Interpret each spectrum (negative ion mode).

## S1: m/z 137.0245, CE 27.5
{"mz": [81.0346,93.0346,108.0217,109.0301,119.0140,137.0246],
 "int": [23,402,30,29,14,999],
 "ann": ["C5H5O- loss of C2O2","C6H5O- loss of CO2","","C6H5O2- loss of CO","","precursor"]}
Annotation: Ion C7H5O3-; neutral C7H6O3, RDBE 5; structure open.

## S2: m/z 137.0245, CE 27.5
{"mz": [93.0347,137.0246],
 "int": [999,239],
 "ann": ["C6H5O- loss of CO2","precursor"]}
Annotation: Likely formula C7H6O3 ([M-H]-, ion C7H5O3-). (p = 0.99).
Structure candidates for C7H6O3 [M-H]-, most likely first: 43% Salicylic acid, O=C(O)c1ccccc1O; 12% 4-oxocyclohexa-2,5-diene-1-carboxylic acid, O=C1C=CC(C(=O)O)C=C1; 8% O=C(O)C1=CC(=CO)C=C1; 7% 3-hydroxybenzoic acid, O=C(O)c1cccc(O)c1; 30% none of these

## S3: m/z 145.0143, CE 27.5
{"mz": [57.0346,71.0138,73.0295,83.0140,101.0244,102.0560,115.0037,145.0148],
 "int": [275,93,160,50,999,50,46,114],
 "ann": ["C3H5O- loss of C2O4","C3H3O2- loss of C2H2O3","C3H5O2- loss of C2O3","C4H3O2- loss of CH2O3","C4H5O3- loss of CO2","","C4H3O4- loss of CH2O","precursor"]}
Annotation: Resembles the [M-H]- spectrum of 1,6-anhydro-b-glucose (OC1C2COC(O2)C(O)C1O, m/z 161.0455); the precursor differs by -CH4. 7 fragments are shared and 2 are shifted. Ion C5H5O5-, neutral C5H6O5. The link is tentative.

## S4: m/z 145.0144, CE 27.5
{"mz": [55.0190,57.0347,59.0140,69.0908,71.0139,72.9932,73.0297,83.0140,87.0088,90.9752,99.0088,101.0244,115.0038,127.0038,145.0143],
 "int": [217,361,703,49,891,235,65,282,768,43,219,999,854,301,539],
 "ann": ["C3H3O- loss of C2H2O4","","C2H3O2- loss of C3H2O3","","C3H3O2- loss of C2H2O3","C2HO3- loss of C3H4O2","","C4H3O2- loss of CH2O3","C3H3O3- loss of C2H2O2","","C4H3O3- loss of CH2O2","C4H5O3- loss of CO2","C4H3O4- loss of CH2O","C5H3O4- loss of H2O","precursor"]}
Annotation: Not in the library, but it fragments like Malic acid (O=C(O)CC(O)C(=O)O) offset by +12.0000 = +C. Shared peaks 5, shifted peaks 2. That gives C5H6O5 ([M-H]-). Treat the relationship as a lead only. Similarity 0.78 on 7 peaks.

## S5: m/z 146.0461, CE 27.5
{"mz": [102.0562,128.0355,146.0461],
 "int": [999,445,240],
 "ann": ["C4H8NO2- loss of CO2","C5H6NO3- loss of H2O","precursor"]}
Annotation: C5H9NO4, seen as [M-H]-; assigned to glutamic acid, NC(CCC(=O)O)C(=O)O. (p = 0.96).
Structure candidates for C5H9NO4 [M-H]-, most likely first: 96% glutamic acid, NC(CCC(=O)O)C(=O)O; 4% none of these

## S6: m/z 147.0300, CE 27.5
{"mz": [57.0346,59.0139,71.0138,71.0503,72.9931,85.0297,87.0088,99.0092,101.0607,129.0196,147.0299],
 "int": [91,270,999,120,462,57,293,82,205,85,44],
 "ann": ["C3H5O- loss of C2H2O4","C2H3O2- loss of C3H4O3","C3H3O2- loss of C2H4O3","","C2HO3- loss of C3H6O2","C4H5O2- loss of CH2O3","C3H3O3- loss of C2H4O2","C4H3O3- loss of CH4O2","","C5H5O4- loss of H2O","precursor"]}
Annotation: Composition C5H7O5-; not identified further. (p = 1.00).

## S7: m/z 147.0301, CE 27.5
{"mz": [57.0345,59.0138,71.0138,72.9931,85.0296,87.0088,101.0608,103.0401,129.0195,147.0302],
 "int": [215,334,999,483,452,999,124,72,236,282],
 "ann": ["C3H5O- loss of C2H2O4","C2H3O2- loss of C3H4O3","C3H3O2- loss of C2H4O3","C2HO3- loss of C3H6O2","C4H5O2- loss of CH2O3","C3H3O3- loss of C2H4O2","","C4H7O3- loss of CO2","C5H5O4- loss of H2O","precursor"]}
Annotation: Composition C5H7O5-; not identified further. (p = 1.00).

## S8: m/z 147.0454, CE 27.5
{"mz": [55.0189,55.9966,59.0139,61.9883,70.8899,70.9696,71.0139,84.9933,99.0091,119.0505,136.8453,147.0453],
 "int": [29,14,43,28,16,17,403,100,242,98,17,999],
 "ann": ["C3H3O- loss of C6H4O","","C2H3O2- loss of C7H4","","","","C3H3O2- loss of C6H4","","","C8H7O- loss of CO","","precursor"]}
Annotation: Composition C9H7O2-; not identified further. (p = 0.94).

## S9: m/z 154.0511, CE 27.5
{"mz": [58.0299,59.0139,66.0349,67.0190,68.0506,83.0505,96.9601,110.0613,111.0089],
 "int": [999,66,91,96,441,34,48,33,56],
 "ann": ["C2H4NO- loss of C5H4O2","C2H3O2- loss of C5H5NO","C4H4N- loss of C3H4O3","C4H3O- loss of C3H5NO2","C4H6N- loss of C3H2O3","","","","C5H3O3- loss of C2H5N"]}
Annotation: Likely formula C7H9NO3 ([M-H]-, ion C7H8NO3-). (p = 0.98).
Structure candidates for C7H9NO3 [M-H]-, most likely first: 23% C#CCC(NC(C)=O)C(=O)O; 9% 5-acetamidopenta-2,4-dienoic acid, CC(=O)NC=CC=CC(=O)O; 7% 4-acetamidopent-2-ynoic acid, CC(=O)NC(C)C#CC(=O)O; 6% 3-acetamidopent-4-ynoic acid, C#CC(CC(=O)O)NC(C)=O; 55% none of these

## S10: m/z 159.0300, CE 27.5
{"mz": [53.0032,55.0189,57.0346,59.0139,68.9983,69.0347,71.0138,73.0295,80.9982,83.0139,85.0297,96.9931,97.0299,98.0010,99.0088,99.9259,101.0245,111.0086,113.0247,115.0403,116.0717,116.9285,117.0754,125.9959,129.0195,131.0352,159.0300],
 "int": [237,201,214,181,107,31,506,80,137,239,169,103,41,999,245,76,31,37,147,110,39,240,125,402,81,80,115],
 "ann": ["C3HO-","C3H3O-","C3H5O-","C2H3O2-","C3HO2- loss of C3H6O3","","C3H3O2- loss of C3H4O3","C3H5O2- loss of C3H2O3","C4HO2- loss of C2H6O3","C4H3O2- loss of C2H4O3","C4H5O2- loss of C2H2O3","C4HO3- loss of C2H6O2","C5H5O2- loss of CH2O3","C4H2O3-•","C4H3O3- loss of C2H4O2","","","","C5H5O3- loss of CH2O2","C5H7O3- loss of CO2","","","","","C5H5O4- loss of CH2O","C5H7O4- loss of CO","precursor"]}
Annotation: Composition C6H7O5-; not identified further. (p = 1.00).

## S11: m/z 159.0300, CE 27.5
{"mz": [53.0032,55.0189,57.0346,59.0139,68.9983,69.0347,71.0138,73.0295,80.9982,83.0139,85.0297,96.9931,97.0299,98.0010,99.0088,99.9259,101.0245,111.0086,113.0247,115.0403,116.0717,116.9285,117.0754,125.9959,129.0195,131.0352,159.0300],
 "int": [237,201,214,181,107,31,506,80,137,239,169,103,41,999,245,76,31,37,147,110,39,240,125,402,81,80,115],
 "ann": ["C3HO-","C3H3O-","C3H5O-","C2H3O2-","C3HO2- loss of C3H6O3","","C3H3O2- loss of C3H4O3","C3H5O2- loss of C3H2O3","C4HO2- loss of C2H6O3","C4H3O2- loss of C2H4O3","C4H5O2- loss of C2H2O3","C4HO3- loss of C2H6O2","C5H5O2- loss of CH2O3","C4H2O3-•","C4H3O3- loss of C2H4O2","","","","C5H5O3- loss of CH2O2","C5H7O3- loss of CO2","","","","","C5H5O4- loss of CH2O","C5H7O4- loss of CO","precursor"]}
Annotation: Composition C6H7O5-; not identified further. (p = 1.00).

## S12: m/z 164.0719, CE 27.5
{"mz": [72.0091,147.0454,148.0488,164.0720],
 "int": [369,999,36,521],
 "ann": ["C2H2NO2- loss of C7H8","C9H7O2- loss of NH3","","precursor"]}
Annotation: C9H11NO2, seen as [M-H]-; assigned to Phenylalanine, NC(Cc1ccccc1)C(=O)O. Likely class: Carboxylic acids and derivatives. (p = 0.97).
Structure candidates for C9H11NO2 [M-H]-, most likely first: 97% Phenylalanine, NC(Cc1ccccc1)C(=O)O; 3% none of these

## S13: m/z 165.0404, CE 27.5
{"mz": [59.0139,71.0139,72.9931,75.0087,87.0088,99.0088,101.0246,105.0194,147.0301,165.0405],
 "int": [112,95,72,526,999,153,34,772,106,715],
 "ann": ["C2H3O2-","C3H3O2- loss of C2H6O4","C2HO3- loss of C3H8O3","C2H3O3- loss of C3H6O3","C3H3O3- loss of C2H6O3","C4H3O3- loss of CH6O3","","C3H5O4- loss of C2H4O2","C5H7O5- loss of H2O","precursor"]}
Annotation: Composition C5H9O6-; not identified further. Likely class: Organooxygen compounds. (p = 1.00).

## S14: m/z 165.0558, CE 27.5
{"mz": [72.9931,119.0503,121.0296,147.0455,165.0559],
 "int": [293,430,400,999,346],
 "ann": ["C2HO3- loss of C7H8","C8H7O- loss of CH2O2","","C9H7O2- loss of H2O","precursor"]}
Annotation: Level 2: 3-phenyllactic acid | C9H10O3 | [M-H]- | O=C(O)C(O)Cc1ccccc1. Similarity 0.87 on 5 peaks.

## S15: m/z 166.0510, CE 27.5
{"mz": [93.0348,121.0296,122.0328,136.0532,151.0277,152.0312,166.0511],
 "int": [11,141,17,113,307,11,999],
 "ann": ["","C7H5O2- loss of CH3NO","","","C7H5NO3-•","","precursor"]}
Annotation: Likely formula C8H9NO3 ([M-H]-, ion C8H8NO3-). (p = 0.99).
Structure candidates for C8H9NO3 [M-H]-, most likely first: 16% 4-ethyl-2-nitrophenol, CCc1ccc(O)c([N+](=O)[O-])c1; 84% none of these

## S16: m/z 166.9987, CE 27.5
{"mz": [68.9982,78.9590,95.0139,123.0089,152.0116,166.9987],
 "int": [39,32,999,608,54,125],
 "ann": ["","","C5H3O2- loss of C2O3","","","precursor"]}
Annotation: Likely formula C7H4O5 ([M-H]-, ion C7H3O5-). (p = 0.98).
Structure candidates for C7H4O5 [M-H]-, most likely first: 37% 6-hydroxy-3,4-dioxocyclohexa-1,5-diene-1-carboxylic acid, O=C(O)C1=CC(=O)C(=O)C=C1O; 10% 6-formyl-4-oxopyran-2-carboxylic acid, O=Cc1cc(=O)cc(C(=O)O)o1; 7% 2-oxo-3-(5-oxofuran-2-ylidene)propanoic acid, O=C1C=CC(=CC(=O)C(=O)O)O1; 4% 3-(2,5-dioxofuran-3-yl)prop-2-enoic acid, O=C(O)C=CC1=CC(=O)OC1=O; 42% none of these

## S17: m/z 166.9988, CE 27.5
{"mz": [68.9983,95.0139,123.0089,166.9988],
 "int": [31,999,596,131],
 "ann": ["","C5H3O2- loss of C2O3","","precursor"]}
Annotation: Likely formula C7H4O5 ([M-H]-, ion C7H3O5-). (p = 0.98).
Structure candidates for C7H4O5 [M-H]-, most likely first: 37% 6-hydroxy-3,4-dioxocyclohexa-1,5-diene-1-carboxylic acid, O=C(O)C1=CC(=O)C(=O)C=C1O; 10% 6-formyl-4-oxopyran-2-carboxylic acid, O=Cc1cc(=O)cc(C(=O)O)o1; 7% 2-oxo-3-(5-oxofuran-2-ylidene)propanoic acid, O=C1C=CC(=CC(=O)C(=O)O)O1; 4% 3-(2,5-dioxofuran-3-yl)prop-2-enoic acid, O=C(O)C=CC1=CC(=O)OC1=O; 42% none of these

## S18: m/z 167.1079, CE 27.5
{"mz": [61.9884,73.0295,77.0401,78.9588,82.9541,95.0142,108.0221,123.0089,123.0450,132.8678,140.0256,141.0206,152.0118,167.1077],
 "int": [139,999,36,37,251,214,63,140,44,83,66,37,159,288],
 "ann": ["","C3H5O2- loss of C7H10","","","","C5H3O2- loss of C5H12","","","C7H7O2- loss of C3H8","","","","","precursor"]}
Annotation: Composition C10H15O2-; not identified further. (p = 0.95).

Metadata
Study organism: Prunus persica
Acquired on: Q Exactive
Study: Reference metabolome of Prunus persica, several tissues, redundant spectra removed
